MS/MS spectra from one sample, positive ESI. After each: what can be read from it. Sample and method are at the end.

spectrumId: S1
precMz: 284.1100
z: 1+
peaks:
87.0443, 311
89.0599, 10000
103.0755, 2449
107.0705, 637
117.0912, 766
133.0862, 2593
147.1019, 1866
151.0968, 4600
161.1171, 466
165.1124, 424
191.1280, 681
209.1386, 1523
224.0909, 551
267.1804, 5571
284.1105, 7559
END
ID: C11H19NNaO6+; most likely C11H19NO6 as [M+Na]+. No structure assigned. Likely class: Carboxylic acids and derivatives. Another ion of the same compound would help confirm this. (p = 0.92). RT = 219 s.
Peak assignments: 89.0599 C4H9O2+ | 103.0755 C5H11O2+ | 107.0705 C4H11O3+ | 117.0912 C6H13O2+ | 133.0862 C6H13O3+ | 147.1019 C7H15O3+ | 151.0968 C6H15O4+ | 161.1171 C8H17O3+ | 165.1124 C7H17O4+ | 191.1280 C9H19O4+ loss of C2NNaO2 | 284.1105 C11H19NNaO6+ (precursor)

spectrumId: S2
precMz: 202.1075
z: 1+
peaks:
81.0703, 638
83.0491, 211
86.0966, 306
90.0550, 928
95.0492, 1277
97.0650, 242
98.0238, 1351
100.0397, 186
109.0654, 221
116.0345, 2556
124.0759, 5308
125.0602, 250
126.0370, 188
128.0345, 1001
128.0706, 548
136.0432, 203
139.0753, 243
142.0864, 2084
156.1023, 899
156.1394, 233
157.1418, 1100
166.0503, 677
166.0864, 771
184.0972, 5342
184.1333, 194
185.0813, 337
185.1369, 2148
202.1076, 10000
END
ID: Ion formula C9H16NO4+; adduct and structure open. (p = 1.00). RT = 217 s.
Peak assignments: 81.0703 C6H9+ | 86.0966 C5H12N+ | 90.0550 C3H8NO2+ | 95.0492 C6H7O+ | 97.0650 C6H9O+ | 98.0238 C4H4NO2+ | 109.0654 C7H9O+ loss of C2H7NO3 | 116.0345 C4H6NO3+ loss of C5H10O | 124.0759 C7H10NO+ loss of C2H6O3 | 125.0602 C7H9O2+ loss of C2H7NO2 | 128.0345 C5H6NO3+ loss of C4H10O | 128.0706 C6H10NO2+ loss of C3H6O2 | 139.0753 C8H11O2+ loss of CH5NO2 | 142.0864 C7H12NO2+ loss of C2H4O2 | 156.1023 C8H14NO2+ loss of CH2O2 | 166.0864 C9H12NO2+ loss of 2 H2O | 184.0972 C9H14NO3+ loss of H2O | 185.0813 C9H13O4+ loss of NH3 | 202.1076 C9H16NO4+ (precursor)

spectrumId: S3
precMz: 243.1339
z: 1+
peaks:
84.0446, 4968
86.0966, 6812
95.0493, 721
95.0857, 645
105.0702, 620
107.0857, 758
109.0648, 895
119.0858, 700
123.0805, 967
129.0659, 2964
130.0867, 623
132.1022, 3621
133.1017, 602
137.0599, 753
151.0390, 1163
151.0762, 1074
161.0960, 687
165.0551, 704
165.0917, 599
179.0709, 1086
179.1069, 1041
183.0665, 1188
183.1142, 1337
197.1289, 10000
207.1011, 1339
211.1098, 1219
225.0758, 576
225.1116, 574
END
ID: C11H19N2O4+; most likely C11H18N2O4 as [M+H]+. No structure assigned. (p = 0.84). RT = 213 s.
Peak assignments: 84.0446 C4H6NO+ | 86.0966 C5H12N+ | 95.0493 C6H7O+ | 95.0857 C7H11+ | 105.0702 C8H9+ | 107.0857 C8H11+ | 109.0648 C7H9O+ | 119.0858 C9H11+ | 123.0805 C8H11O+ | 129.0659 C5H9N2O2+ | 130.0867 C6H12NO2+ | 132.1022 C6H14NO2+ | 133.1017 C10H13+ | 137.0599 C8H9O2+ | 151.0390 C8H7O3+ loss of C3H12N2O | 151.0762 C9H11O2+ loss of C2H8N2O2 | 165.0551 C9H9O3+ loss of C2H10N2O | 165.0917 C10H13O2+ loss of CH6N2O2 | 179.0709 C10H11O3+ loss of CH8N2O | 197.1289 C10H17N2O2+ loss of CH2O2

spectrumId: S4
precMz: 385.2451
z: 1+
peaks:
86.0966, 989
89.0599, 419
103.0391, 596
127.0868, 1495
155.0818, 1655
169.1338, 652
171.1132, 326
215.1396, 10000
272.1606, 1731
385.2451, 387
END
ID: C18H33N4O5+; most likely C18H32N4O5 as [M+H]+. No structure assigned. Likely class: Polypeptides. (p = 1.00). RT = 218 s.
Ranked candidates for C18H32N4O5 [M+H]+: CCC(C)C(N)C(=O)NCC(=O)N1CCCC1C(=O)NC(C(=O)O)C(C)C (in silico): 11% | CC(C)CC(N)C(=O)NCC(=O)N1CCCC1C(=O)NC(C(=O)O)C(C)C (in silico): 11% | something else: 78%
Peak assignments: 86.0966 C5H12N+ | 103.0391 C4H7O3+ | 127.0868 C6H11N2O+ | 155.0818 C7H11N2O2+ | 169.1338 C9H17N2O+ | 215.1396 C10H19N2O3+ | 272.1606 C12H22N3O4+ | 385.2451 C18H33N4O5+ (precursor)

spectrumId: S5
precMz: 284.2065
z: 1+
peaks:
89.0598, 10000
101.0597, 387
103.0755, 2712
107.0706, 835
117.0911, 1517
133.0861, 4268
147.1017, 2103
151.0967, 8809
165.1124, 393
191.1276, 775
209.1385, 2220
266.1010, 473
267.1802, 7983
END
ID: C12H30NO6+; most likely C12H26O6 as [M+NH4]+. No structure assigned. (p = 0.95). RT = 221 s.
Ranked candidates for C12H26O6 [M+NH4]+: CC(CO)OCC(C)OCCOCCOCCO (in silico): 5% | CC(O)COC(C)COCCOCCOCCO (in silico): 5% | COCCOCCOCCOCCOC(C)CO: 3% | something else: 87%
Peak assignments: 89.0598 C4H9O2+ | 103.0755 C5H11O2+ | 107.0706 C4H11O3+ | 117.0911 C6H13O2+ | 133.0861 C6H13O3+ | 147.1017 C7H15O3+ | 151.0967 C6H15O4+ | 191.1276 C9H19O4+ loss of C3H11NO2 | 209.1385 C9H21O5+ loss of C3H9NO | 267.1802 C12H27O6+ loss of NH3

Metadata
Organism: Pseudo-nitzschia delicatissima
Mass spectrometer: Q-Exactive
Material: culture dissolved organic matter
Extract: filtered (DOM)
Project: Pseudonitzschia Metabolomes
Keywords: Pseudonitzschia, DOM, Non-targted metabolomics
